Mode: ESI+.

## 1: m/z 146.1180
146.1181|145 <precursor>; 130.0869|240 <C6H12NO2+ (CH4 lost)>; 130.0505|128; 129.1391|49; 123.9649|57; 118.0655|155; 112.1124|94; 102.0552|108 <C4H8NO2+ (C3H8 lost)>; 87.1000|57; 87.0442|120 <C4H7O2+ (C3H9N lost)>; 86.0966|1000 <C5H12N+ (C2H4O2 lost)>; 84.0810|585 <C5H10N+ (C2H6O2 lost)>; 84.0446|343 <C4H6NO+ (C3H10O lost)>; 72.0812|344 <C4H10N+ (C3H6O2 lost)>; 60.0813|63 <C3H10N+ (C4H6O2 lost)>
What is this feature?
Ion formula C7H16NO2+; adduct and structure open. Likely class: Carboxylic acids and derivatives. Retention 68 s.

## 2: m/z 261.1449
261.1450|72 <precursor>; 244.1184|88 <C11H18NO5+ (NH3 lost)>; 198.1134|88 <C10H16NO3+ (CH5NO2 lost)>; 132.1025|449 <C6H14NO2+>; 130.0505|81 <C5H8NO3+>; 87.1000|43; 86.0967|1000 <C5H12N+>; 84.0446|213 <C4H6NO+>
What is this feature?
Level 2: gamma-Glutamylleucine | C11H20N2O5 | [M+H]+ | CC(C)CC(N=C(O)CCC(N)C(=O)O)C(=O)O Regioisomers cannot be ruled out by MS2. (Organic acids and derivatives / Carboxylic acids and derivatives). Retention 69 s.

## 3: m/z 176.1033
161.0791|46; 160.0757|782; 159.0766|1000 <C6H11N2O3+ (NH3 lost)>; 158.0926|60; 130.1232|46; 130.0980|59 <C5H12N3O+ (CH2O2 lost)>; 117.0742|42; 116.0709|283 <C5H10NO2+ (CH4N2O lost)>; 115.0869|228 <C5H11N2O+ (CH3NO2 lost)>; 114.0553|130 <C5H8NO2+ (CH6N2O lost)>; 113.0712|690 <C5H9N2O+ (CH5NO2 lost)>; 72.0811|70; 71.0688|61; 70.0655|919 <C4H8N+>; 60.0561|206
What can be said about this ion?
[M+H]+ of Citrulline (C6H13N3O3); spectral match. OC(=O)C(N)CCCNC(N)=O. Compound class: Organic acids and derivatives / Carboxylic acids and derivatives. Retention 28 s.

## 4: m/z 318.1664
247.1293|133 <C10H19N2O5+ (C3H5NO lost)>; 201.1243|154 <C9H17N2O3+>; 189.0876|101 <C7H13N2O4+>; 187.0721|524 <C7H11N2O4+>; 173.1290|230 <C8H17N2O2+>; 161.0922|131 <C6H13N2O3+>; 159.0767|647 <C6H11N2O3+>; 143.1185|169 <C7H15N2O+>; 143.0820|96 <C6H11N2O2+>; 141.0665|840 <C6H9N2O2+>; 132.1025|735 <C6H14NO2+>; 116.0710|100 <C5H10NO2+>; 115.0870|132 <C5H11N2O+>; 102.0552|130 <C4H8NO2+>; 86.0966|1000 <C5H12N+>; 84.0446|142 <C4H6NO+>; 74.0604|106 <C3H8NO+>; 72.0811|211 <C4H10N+>
Identity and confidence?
C13H24N3O6+; most likely C13H23N3O6 as [M+H]+. No structure assigned. Retention 62 s.

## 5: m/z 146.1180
146.1180|84 <precursor>; 130.0868|111 <C6H12NO2+ (CH4 lost)>; 130.0504|66; 112.1124|58; 102.0552|51 <C4H8NO2+ (C3H8 lost)>; 87.0999|60; 87.0442|54 <C4H7O2+ (C3H9N lost)>; 86.0966|1000 <C5H12N+ (C2H4O2 lost)>; 84.0810|276 <C5H10N+ (C2H6O2 lost)>; 84.0446|176 <C4H6NO+ (C3H10O lost)>; 72.0811|216 <C4H10N+ (C3H6O2 lost)>; 69.0703|76 <C5H9+ (C2H7NO2 lost)>
Annotation?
Ion formula C7H16NO2+; adduct and structure open. Likely class: Carboxylic acids and derivatives. Retention 46 s.

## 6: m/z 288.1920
261.0550|156; 171.1131|327 <C8H15N2O2+>; 159.0767|120 <C6H11N2O3+>; 144.1216|82; 143.1184|1000 <C7H15N2O+>; 132.1024|79 <C6H14NO2+>; 131.0820|95 <C5H11N2O2+>; 120.0812|62 <C8H10N+>; 118.0866|72 <C5H12NO2+>; 86.0966|229 <C5H12N+>; 84.0810|46 <C5H10N+>; 74.0604|83 <C3H8NO+>; 72.0811|693 <C4H10N+>; 70.0655|45 <C4H8N+>
What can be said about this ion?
C13H26N3O4+; most likely C13H25N3O4 as [M+H]+. No structure assigned. Retention 60 s.
Possible structures for C13H25N3O4 [M+H]+ (probability): Ala-Val-Val, CC(N)C(=O)NC(C(=O)NC(C(=O)O)C(C)C)C(C)C: 0.35; Val-Ala-Val, CC(NC(=O)C(N)C(C)C)C(=O)NC(C(=O)O)C(C)C: 0.04; other: 0.61

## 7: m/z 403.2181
217.0822|80 <C8H13N2O5+>; 215.1394|62 <C10H19N2O3+>; 203.1398|232 <C9H19N2O3+>; 203.1035|99 <C8H15N2O4+>; 201.1245|60 <C9H17N2O3+>; 201.0879|227 <C8H13N2O4+>; 189.1244|55 <C8H17N2O3+>; 175.1196|61 <C6H15N4O2+>; 173.0926|214 <C7H13N2O3+>; 155.0820|81 <C7H11N2O2+>; 129.1027|58 <C6H13N2O+>; 110.0716|170 <C5H8N3+>; 102.0552|134 <C4H8NO2+>; 86.0966|1000 <C5H12N+>; 84.0810|58 <C5H10N+>; 84.0445|88 <C4H6NO+>; 72.0811|444 <C4H10N+>; 70.0655|262 <C4H8N+>
Best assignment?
C17H31N4O7+; most likely C17H30N4O7 as [M+H]+. No structure assigned. Retention 50 s.

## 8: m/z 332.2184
243.1342|99 <C11H19N2O4+ (C4H11NO lost)>; 215.1393|170 <C10H19N2O3+>; 213.1603|123 <C11H21N2O2+>; 203.0671|62 <C7H11N2O5+>; 201.1242|43 <C9H17N2O3+>; 201.0878|101 <C8H13N2O4+>; 186.1689|41; 185.1655|378 <C10H21N2O+>; 175.0718|46 <C6H11N2O4+>; 157.0610|89 <C6H9N2O3+>; 132.1024|53 <C6H14NO2+>; 102.0552|54 <C4H8NO2+>; 90.0551|50 <C3H8NO2+>; 87.0999|52; 86.0966|1000 <C5H12N+>; 72.0811|224 <C4H10N+>; 60.0449|44 <C2H6NO+>
What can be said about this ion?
C15H30N3O5+; most likely C15H29N3O5 as [M+H]+. No structure assigned. Retention 44 s.

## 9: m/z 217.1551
190.9635|59; 172.9528|127; 154.9419|43; 120.0812|84 <C8H10N+ (C2H11NO3 lost)>; 104.0709|47 <C4H10NO2+>; 87.1000|52; 86.0967|1000 <C5H12N+>; 72.0812|171 <C4H10N+>; 70.0655|43 <C4H8N+>; 69.0703|53 <C5H9+>
Annotation?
C10H21N2O3+; most likely C10H20N2O3 as [M+H]+. No structure assigned. Likely class: Carboxylic acids and derivatives. Retention 71 s.

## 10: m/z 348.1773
231.0978|176 <C9H15N2O5+>; 229.1186|161 <C10H17N2O4+>; 217.0821|157 <C8H13N2O5+>; 215.1393|107 <C10H19N2O3+>; 203.1034|225 <C8H15N2O4+>; 201.1241|215 <C9H17N2O3+>; 187.1447|432 <C9H19N2O2+>; 183.1134|132 <C9H15N2O2+>; 173.1289|119 <C8H17N2O2+>; 173.0926|97 <C7H13N2O3+>; 140.0712|111 <C7H10NO2+>; 120.0659|100 <C4H10NO3+>; 102.0552|139 <C4H8NO2+>; 101.0712|114 <C4H9N2O+>; 86.0966|1000 <C5H12N+>; 84.0446|103 <C4H6NO+>; 74.0603|228 <C3H8NO+>; 72.0811|163 <C4H10N+>
What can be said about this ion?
C14H26N3O7+; most likely C14H25N3O7 as [M+H]+. No structure assigned. Likely class: Polypeptides. Retention 30 s.

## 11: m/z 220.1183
220.1183|299 <precursor>; 202.1082|304 <C9H16NO4+ (H2O lost)>; 184.0975|229 <C9H14NO3+ (2 H2O lost)>; 142.0867|65 <C7H12NO2+ (C2H6O3 lost)>; 124.0761|110 <C7H10NO+ (C2H8O4 lost)>; 116.0345|148 <C4H6NO3+>; 103.0756|79 <C5H11O2+>; 98.0238|85 <C4H4NO2+>; 90.0551|1000 <C3H8NO2+>; 86.0966|103 <C5H12N+>; 85.0650|76 <C5H9O+>; 72.0447|91 <C3H6NO+>; 69.0702|44 <C5H9+>
Which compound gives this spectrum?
Level 2: pantothenic acid | C9H17NO5 | [M+H]+ | CC(C)(CO)C(O)C(=O)NCCC(=O)O. (Organooxygen compounds). Retention 34 s.

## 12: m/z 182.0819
166.0583|42; 165.0549|411 <C9H9O3+ (NH3 lost)>; 150.0553|192; 147.0445|191 <C9H7O2+ (H2O + NH3 lost)>; 137.0795|86; 136.0762|1000 <C8H10NO+ (CH2O2 lost)>; 123.0444|364 <C7H7O2+ (C2H5NO lost)>; 119.0495|213 <C8H7O+ (CH5NO2 lost)>; 113.9640|78; 91.0543|69 <C7H7+ (C2H5NO3 lost)>
What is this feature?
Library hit: Tyrosine; C9H11NO3; [M+H]+; NC(Cc1ccc(O)cc1)C(=O)O. (Organic acids and derivatives / Carboxylic acids and derivatives). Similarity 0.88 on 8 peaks. Retention 28 s.

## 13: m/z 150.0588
150.0591|72 <precursor>; 150.0550|87; 146.0302|79; 133.0323|676 <C5H9O2S+ (NH3 lost)>; 128.0197|505; 122.0197|86; 118.0352|100; 110.0091|58; 105.0036|127; 104.0530|1000 <C4H10NS+ (CH2O2 lost)>; 102.0552|311 <C4H8NO2+ (CH4S lost)>; 100.0245|242; 88.0233|64; 87.0265|91 <C4H7S+ (CH5NO2 lost)>; 87.0042|75; 74.0603|75 <C3H8NO+ (C2H4OS lost)>; 61.0111|317 <C2H5S+ (C3H7NO2 lost)>; 56.0500|854 <C3H6N+ (C2H6O2S lost)>
Best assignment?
Level 3: C5H11NO2S | [M+H]+ | Methionine or isomer | CSCCC(N)C(=O)O. (Organic acids and derivatives > Carboxylic acids and derivatives). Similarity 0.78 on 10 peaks. Retention 41 s.

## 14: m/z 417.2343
229.1187|278 <C10H17N2O4+>; 219.1343|90 <C9H19N2O4+>; 203.1036|107 <C8H15N2O4+>; 201.1243|312 <C9H17N2O3+>; 189.1242|185 <C8H17N2O3+>; 187.1448|106 <C9H19N2O2+>; 187.1082|99 <C8H15N2O3+>; 185.1653|97 <C10H21N2O+>; 175.1194|162 <C6H15N4O2+>; 173.1292|133 <C8H17N2O2+>; 118.0866|141 <C5H12NO2+>; 116.0711|106 <C5H10NO2+>; 110.0717|122 <C5H8N3+>; 102.0553|116 <C4H8NO2+>; 86.0967|619 <C5H12N+>; 74.0604|94 <C3H8NO+>; 72.0811|1000 <C4H10N+>; 70.0655|517 <C4H8N+>
Best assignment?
C18H33N4O7+; most likely C18H32N4O7 as [M+H]+. No structure assigned. Retention 66 s.

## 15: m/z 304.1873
229.0710|265; 215.1394|170 <C10H19N2O3+ (C3H7NO2 lost)>; 191.1033|109 <C7H15N2O4+>; 188.1482|56; 187.1448|522 <C9H19N2O2+>; 185.1292|101 <C9H17N2O2+>; 183.0294|97; 157.1338|416 <C8H17N2O+>; 157.0498|56 <C7H9O4+>; 143.1184|138 <C7H15N2O+>; 142.1231|78 <C8H16NO+>; 127.0870|65 <C6H11N2O+>; 127.0507|62 <C5H7N2O2+>; 101.0712|79 <C4H9N2O+>; 87.1000|61; 86.0966|1000 <C5H12N+>; 74.0604|137 <C3H8NO+>; 70.0655|130 <C4H8N+>
What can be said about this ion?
C13H26N3O5+; most likely C13H25N3O5 as [M+H]+. No structure assigned. Likely class: Polypeptides. Retention 35 s.
Possible structures for C13H25N3O5 [M+H]+ (probability): Ile-Ala-Thr, CCC(C)C(N)C(=O)NC(C)C(=O)NC(C(=O)O)C(C)O: 0.24; Leu-Ala-Thr, CC(C)CC(N)C(=O)NC(C)C(=O)NC(C(=O)O)C(C)O: 0.06; other: 0.70

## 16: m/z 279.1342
279.1344|145 <precursor>; 244.1657|63; 149.0238|74 <C8H5O3+>; 147.1132|80; 137.0796|84; 136.0764|1000 <C8H10NO+>; 130.0869|58; 129.1028|109; 126.0224|80; 120.0811|85 <C8H10N+>; 119.0495|59 <C8H7O+>; 116.0710|984 <C5H10NO2+>; 110.0716|76; 91.0544|60 <C7H7+>; 86.0966|611 <C5H12N+>; 84.0810|143 <C5H10N+>; 72.0812|441 <C4H10N+>; 70.0655|398 <C4H8N+>
What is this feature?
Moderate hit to tyrosyl-proline, Oc1ccc(CC(N)C(=O)N2CCCC2C(=O)O)cc1; C14H18N2O4 as [M+H]+. The formula is firmer than the structure. Belongs to Carboxylic acids and derivatives. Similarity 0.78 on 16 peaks. Retention 51 s.

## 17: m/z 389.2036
215.1394|56 <C10H19N2O3+>; 203.1397|83 <C9H19N2O3+>; 201.0879|64 <C8H13N2O4+>; 189.1241|80 <C8H17N2O3+>; 187.1083|75 <C8H15N2O3+>; 187.0722|49 <C7H11N2O4+>; 173.0925|59 <C7H13N2O3+>; 159.0767|54 <C6H11N2O3+>; 148.0609|77 <C5H10NO4+>; 143.1184|57 <C7H15N2O+>; 130.0868|50 <C6H12NO2+>; 110.0716|49 <C5H8N3+>; 102.0552|57 <C4H8NO2+>; 86.0966|1000 <C5H12N+>; 84.0810|51 <C5H10N+>; 84.0446|63 <C4H6NO+>; 72.0811|141 <C4H10N+>; 70.0655|120 <C4H8N+>
Identity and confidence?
C16H29N4O7+; most likely C16H28N4O7 as [M+H]+. No structure assigned. Retention 48 s.

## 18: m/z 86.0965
86.0966|1000 <precursor>; 71.0733|28; 71.0495|50; 70.0655|406 <C4H8N+ (CH4 lost)>; 69.0703|623 <C5H9+ (NH3 lost)>; 69.0339|67; 58.0657|87 <C3H8N+ (C2H4 lost)>; 57.0578|149; 56.9653|87; 56.0500|42 <C3H6N+ (C2H6 lost)>; 53.0028|85
Annotation?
Ion formula C5H12N+; adduct and structure open. Possibly formed in the source. Retention 34 s.

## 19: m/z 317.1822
243.1342|110 <C11H19N2O4+ (C2H6N2O lost)>; 229.1186|122 <C10H17N2O4+ (C3H8N2O lost)>; 201.1241|309 <C9H17N2O3+>; 187.1083|90 <C8H15N2O3+>; 186.0879|366 <C7H12N3O3+>; 183.1134|76 <C9H15N2O2+>; 169.0611|382 <C7H9N2O3+>; 159.0918|101 <C10H11N2+>; 152.0345|168 <C7H6NO3+>; 148.0608|117 <C5H10NO4+>; 143.1183|265 <C7H15N2O+>; 141.0664|138 <C6H9N2O2+>; 129.0663|206 <C5H9N2O2+>; 86.0966|1000 <C5H12N+>; 84.0446|148 <C4H6NO+>; 75.0556|573 <C2H7N2O+>; 72.0811|196 <C4H10N+>; 70.0655|351 <C4H8N+>
Identity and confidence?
C13H25N4O5+; most likely C13H24N4O5 as [M+H]+. No structure assigned. Likely class: Carboxylic acids and derivatives. Retention 40 s.

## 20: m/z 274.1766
232.9284|51; 203.1397|50 <C9H19N2O3+ (C3H5NO lost)>; 175.1082|176 <C7H15N2O3+ (C5H9NO lost)>; 157.1338|64 <C8H17N2O+>; 157.0974|168 <C7H13N2O2+>; 143.0820|225 <C6H11N2O2+>; 133.0324|40; 132.1025|192 <C6H14NO2+>; 129.1027|285 <C6H13N2O+>; 118.0866|114 <C5H12NO2+>; 115.0870|335 <C5H11N2O+>; 86.0966|291 <C5H12N+>; 84.0810|56 <C5H10N+>; 73.0844|49; 72.0812|1000 <C4H10N+>; 70.0655|59 <C4H8N+>; 55.0548|46 <C4H7+>
What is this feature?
C12H24N3O4+; most likely C12H23N3O4 as [M+H]+. No structure assigned. Retention 63 s.

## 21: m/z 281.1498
182.0818|153 <C9H12NO3+ (C5H9NO lost)>; 165.0550|69 <C9H9O3+>; 136.0763|173 <C8H10NO+>; 123.0795|71; 120.0812|84; 73.0844|48; 72.0811|1000 <C4H10N+>; 55.0548|57 <C4H7+>
Best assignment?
[M+H]+ of C14H20N2O4. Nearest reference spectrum Val-Tyr, c1cc(CC(NC(=O)C(N)C(C)C)C(=O)O)ccc1O; the fit is partial, so an isomer is as likely. Class: Carboxylic acids and derivatives. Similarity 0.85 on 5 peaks. Retention 37 s.

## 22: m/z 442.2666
245.1134|44 <C10H17N2O5+>; 231.1177|117; 230.1139|1000 <C9H16N3O4+>; 213.0876|130 <C9H13N2O4+>; 185.1656|79 <C10H21N2O+>; 133.0614|102 <C4H9N2O3+>; 86.0966|165 <C5H12N+>; 72.0811|54 <C4H10N+>; 70.0655|807 <C4H8N+>
What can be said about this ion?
C20H36N5O6+; most likely C20H35N5O6 as [M+H]+. No structure assigned. Retention 44 s.
Possible structures for C20H35N5O6 [M+H]+ (probability): CC(C)CC(N)C(=O)NC(C(=O)N1CCCC1C(=O)NC(CC(N)=O)C(=O)O)C(C)C (in silico): 0.07; CCC(C)C(N)C(=O)NC(C(=O)N1CCCC1C(=O)NC(CC(N)=O)C(=O)O)C(C)C (in silico): 0.04; other: 0.89

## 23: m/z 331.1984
217.1185|94 <C9H17N2O4+>; 215.1394|81 <C10H19N2O3+>; 213.1604|168 <C11H21N2O2+>; 200.1038|242 <C8H14N3O3+>; 185.1655|454 <C10H21N2O+>; 183.0771|189 <C8H11N2O3+>; 171.1131|66 <C8H15N2O2+>; 166.0502|95 <C8H8NO3+>; 158.0273|65; 143.1184|80 <C7H15N2O+>; 132.1025|116 <C6H14NO2+>; 130.0327|112; 116.0710|64 <C5H10NO2+>; 89.0711|332 <C3H9N2O+>; 88.0217|130; 86.0966|1000 <C5H12N+>; 72.0811|501 <C4H10N+>; 70.0655|176 <C4H8N+>
What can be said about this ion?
C14H27N4O5+; most likely C14H26N4O5 as [M+H]+. No structure assigned. Retention 58 s.
Possible structures for C14H26N4O5 [M+H]+ (probability): Ala-Gln-Ile, CCC(C)C(NC(=O)C(CCC(N)=O)NC(=O)C(C)N)C(=O)O: 0.07; Ala-Gln-Leu, CC(C)CC(NC(=O)C(CCC(N)=O)NC(=O)C(C)N)C(=O)O: 0.05; other: 0.88

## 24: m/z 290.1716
251.1369|202; 190.1275|81; 189.1240|550 <C8H17N2O3+>; 159.0767|737 <C6H11N2O3+>; 143.1184|457 <C7H15N2O+>; 136.0762|96 <C8H10NO+>; 132.1025|640 <C6H14NO2+>; 131.0821|562 <C5H11N2O2+>; 129.1027|80 <C6H13N2O+>; 120.0811|101 <C8H10N+>; 113.0713|142 <C5H9N2O+>; 86.0966|1000 <C5H12N+>; 84.0810|85 <C5H10N+>; 84.0446|206 <C4H6NO+>; 74.0604|936 <C3H8NO+>; 72.0812|356 <C4H10N+>; 70.0655|185 <C4H8N+>; 56.0500|116 <C3H6N+>
Identity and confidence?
C12H24N3O5+; most likely C12H23N3O5 as [M+H]+. No structure assigned. Likely class: Carboxylic acids and derivatives. Retention 72 s.
Possible structures for C12H23N3O5 [M+H]+ (probability): Thr-Gly-Leu, CC(C)CC(NC(=O)CNC(=O)C(N)C(C)O)C(=O)O: 0.29; Thr-Gly-Ile, CCC(C)C(NC(=O)CNC(=O)C(N)C(C)O)C(=O)O: 0.13; other: 0.58

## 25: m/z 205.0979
189.0747|150; 188.0712|1000 <C11H10NO2+ (NH3 lost)>; 170.0603|44 <C11H8NO+ (H2O + NH3 lost)>; 159.0919|86 <C10H11N2+ (CH2O2 lost)>; 147.0638|85; 146.0605|808 <C9H8NO+ (C2H5NO lost)>; 144.0813|128 <C10H10N+ (CH3NO2 lost)>; 132.0813|45 <C9H10N+ (C2H3NO2 lost)>; 118.0654|82 <C8H8N+ (C3H5NO2 lost)>
Identity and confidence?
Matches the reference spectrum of Tryptophan. Formula C11H12N2O2, ion [M+H]+, structure NC(Cc1c[nH]c2ccccc12)C(=O)O. The spectrum does not separate it from O=C(O)CNCc1c[nH]c2ccccc12. Compound class: Organoheterocyclic compounds > Indoles and derivatives. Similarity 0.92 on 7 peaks. Retention 71 s.

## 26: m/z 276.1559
260.1482|70; 259.1444|333; 231.1496|64; 189.1241|437 <C8H17N2O3+ (C3H5NO2 lost)>; 175.0871|66 <C10H11N2O+>; 153.0914|72 <C9H13O2+>; 145.0612|373 <C5H9N2O3+>; 143.1184|313 <C7H15N2O+>; 132.1025|678 <C6H14NO2+>; 126.0225|85; 120.0812|111 <C8H10N+>; 117.0662|364 <C4H9N2O2+>; 91.0543|56 <C7H7+>; 87.0999|63; 86.0966|1000 <C5H12N+>; 84.0810|135 <C5H10N+>; 72.0812|75 <C4H10N+>; 60.0449|437 <C2H6NO+>
What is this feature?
C11H22N3O5+; most likely C11H21N3O5 as [M+H]+. No structure assigned. Likely class: Carboxylic acids and derivatives. Retention 47 s.
Possible structures for C11H21N3O5 [M+H]+ (probability): Ser-Gly-Leu, CC(C)CC(NC(=O)CNC(=O)C(N)CO)C(=O)O: 0.45; Ser-Gly-Ile, CCC(C)C(NC(=O)CNC(=O)C(N)CO)C(=O)O: 0.05; other: 0.50

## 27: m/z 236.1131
220.1334|61; 195.9691|74; 192.1026|41; 190.9635|61; 172.9528|159; 160.0687|71; 159.0654|1000 <C7H11O4+ (C2H7NO2 lost)>; 154.9419|58; 130.0869|43; 129.1028|70; 120.0812|89; 110.0716|44; 86.0966|175; 84.0810|102; 72.0811|251; 70.0655|123; 57.0340|110 <C3H5O+>
Identity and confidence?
Ion formula C9H18NO6+; adduct and structure open. Retention 55 s.

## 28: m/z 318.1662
229.1185|101 <C10H17N2O4+ (C3H7NO2 lost)>; 205.0825|68 <C7H13N2O5+>; 201.1242|160 <C9H17N2O3+>; 187.1084|70 <C8H15N2O3+>; 185.1655|112 <C10H21N2O+>; 183.1134|67 <C9H15N2O2+>; 173.1289|218 <C8H17N2O2+>; 171.1131|68 <C8H15N2O2+>; 159.0919|83 <C10H11N2+>; 157.1338|75 <C8H17N2O+>; 148.0609|186 <C5H10NO4+>; 143.1184|374 <C7H15N2O+>; 130.0504|62 <C5H8NO3+>; 102.0552|72 <C4H8NO2+>; 86.0966|1000 <C5H12N+>; 84.0446|59 <C4H6NO+>; 72.0811|175 <C4H10N+>; 70.0655|136 <C4H8N+>
Best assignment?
C13H24N3O6+; most likely C13H23N3O6 as [M+H]+. No structure assigned. Likely class: Polypeptides. Retention 36 s.

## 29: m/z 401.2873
401.2875|995 <precursor>; 271.1766|113 <C12H23N4O3+>; 227.1756|66 <C12H23N2O2+>; 199.1812|272 <C11H23N2O+>; 176.1227|56; 175.1194|885 <C6H15N4O2+>; 158.0925|155 <C6H12N3O2+>; 156.1133|130 <C7H14N3O+>; 130.0979|52 <C5H12N3O+>; 116.0709|150 <C5H10NO2+>; 115.0869|59 <C5H11N2O+>; 112.0871|56 <C5H10N3+>; 87.0999|52; 86.0965|1000 <C5H12N+>; 72.0811|70 <C4H10N+>; 70.0655|224 <C4H8N+>; 60.0561|143
Best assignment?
[M+H]+ of C18H36N6O4: isoleucylleucylarginine, CCC(C)C(N)C(=O)NC(CC(C)C)C(=O)NC(CCCN=C(N)N)C(=O)O, or an isomer much like it. Likely class: Polypeptides. Retention 30 s.
Possible structures for C18H36N6O4 [M+H]+ (probability): leucylleucylarginine, CC(C)CC(N)C(=O)NC(CC(C)C)C(=O)NC(CCCN=C(N)N)C(=O)O: 0.30; isoleucylleucylarginine, CCC(C)C(N)C(=O)NC(CC(C)C)C(=O)NC(CCCN=C(N)N)C(=O)O: 0.04; leucylisoleucylarginine, CCC(C)C(NC(=O)C(N)CC(C)C)C(=O)NC(CCCN=C(N)N)C(=O)O: 0.03; other: 0.63

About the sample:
Sample origin: Mus musculus
MS platform: Q Exactive
Preparation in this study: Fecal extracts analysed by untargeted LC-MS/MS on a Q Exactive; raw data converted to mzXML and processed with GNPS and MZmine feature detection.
Material: feces
Title: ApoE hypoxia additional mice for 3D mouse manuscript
